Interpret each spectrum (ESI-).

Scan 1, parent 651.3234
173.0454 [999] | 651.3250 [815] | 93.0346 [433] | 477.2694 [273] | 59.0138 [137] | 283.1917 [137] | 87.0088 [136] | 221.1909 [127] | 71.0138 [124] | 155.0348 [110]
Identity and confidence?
The ion is C30H51O15-. Energy setting: 27.5.
Peaks: 651.3250 precursor | 283.1917 C16H27O4- | 221.1909 C15H25O- | 173.0454 C7H9O5- | 155.0348 C7H7O4- | 93.0346 C6H5O- | 87.0088 C3H3O3- | 71.0138 C3H3O2- | 59.0138 C2H3O2-

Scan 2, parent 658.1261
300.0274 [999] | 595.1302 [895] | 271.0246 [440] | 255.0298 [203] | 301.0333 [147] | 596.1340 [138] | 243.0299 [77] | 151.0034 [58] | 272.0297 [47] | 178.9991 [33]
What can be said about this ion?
No annotation. Energy setting: 27.5.

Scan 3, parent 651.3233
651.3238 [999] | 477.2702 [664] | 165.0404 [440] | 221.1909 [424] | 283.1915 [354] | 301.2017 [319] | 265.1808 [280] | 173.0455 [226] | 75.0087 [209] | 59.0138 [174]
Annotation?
The ion is C30H51O15-. Energy setting: 27.5.
Peaks: 651.3238 precursor | 477.2702 C23H41O10- | 301.2017 C16H29O5- | 283.1915 C16H27O4- | 265.1808 C16H25O3- | 221.1909 C15H25O- | 173.0455 C7H9O5- | 165.0404 C5H9O6- | 75.0087 C2H3O3- | 59.0138 C2H3O2-

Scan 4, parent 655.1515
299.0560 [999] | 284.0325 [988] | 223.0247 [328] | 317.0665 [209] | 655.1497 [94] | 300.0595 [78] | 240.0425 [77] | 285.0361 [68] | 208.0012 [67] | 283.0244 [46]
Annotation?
C28H31O18-; most likely C28H32O18 as [M-H]-. No structure assigned. Energy setting: 27.5.
Peaks: 655.1497 precursor | 317.0665 C16H13O7- | 299.0560 C16H11O6- | 284.0325 C15H8O6-• | 223.0247 C10H7O6-

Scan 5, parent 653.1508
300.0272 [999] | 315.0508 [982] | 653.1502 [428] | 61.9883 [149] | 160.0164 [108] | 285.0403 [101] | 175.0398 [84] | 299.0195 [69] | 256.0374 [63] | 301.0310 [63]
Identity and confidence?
The ion is C32H29O15-. Energy setting: 27.5.
Peaks: 653.1502 precursor | 315.0508 C16H11O7- | 300.0272 C15H8O7-• | 285.0403 C15H9O6- | 175.0398 C10H7O3-

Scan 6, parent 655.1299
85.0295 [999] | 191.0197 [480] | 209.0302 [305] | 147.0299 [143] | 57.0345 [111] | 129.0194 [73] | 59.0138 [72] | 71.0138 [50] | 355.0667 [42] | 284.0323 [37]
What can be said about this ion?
C31H27O16-; most likely C31H28O16 as [M-H]-. No structure assigned. Energy setting: 27.5.
Peaks: 355.0667 C15H15O10- | 209.0302 C6H9O8- | 191.0197 C6H7O7- | 147.0299 C5H7O5- | 129.0194 C5H5O4- | 85.0295 C4H5O2- | 71.0138 C3H3O2- | 59.0138 C2H3O2- | 57.0345 C3H5O-

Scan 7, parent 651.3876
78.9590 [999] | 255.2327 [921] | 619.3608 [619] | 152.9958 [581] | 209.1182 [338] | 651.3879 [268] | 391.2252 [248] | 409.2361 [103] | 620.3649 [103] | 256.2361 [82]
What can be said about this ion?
No annotation. Energy setting: 27.5.

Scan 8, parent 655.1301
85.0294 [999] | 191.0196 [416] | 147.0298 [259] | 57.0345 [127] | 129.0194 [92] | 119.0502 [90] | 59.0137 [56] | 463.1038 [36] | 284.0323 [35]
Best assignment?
C31H27O16-; most likely C31H28O16 as [M-H]-. No structure assigned. Energy setting: 27.5.
Peaks: 191.0196 C6H7O7- | 147.0298 C5H7O5- | 129.0194 C5H5O4- | 119.0502 C8H7O- | 85.0294 C4H5O2- | 59.0137 C2H3O2- | 57.0345 C3H5O-
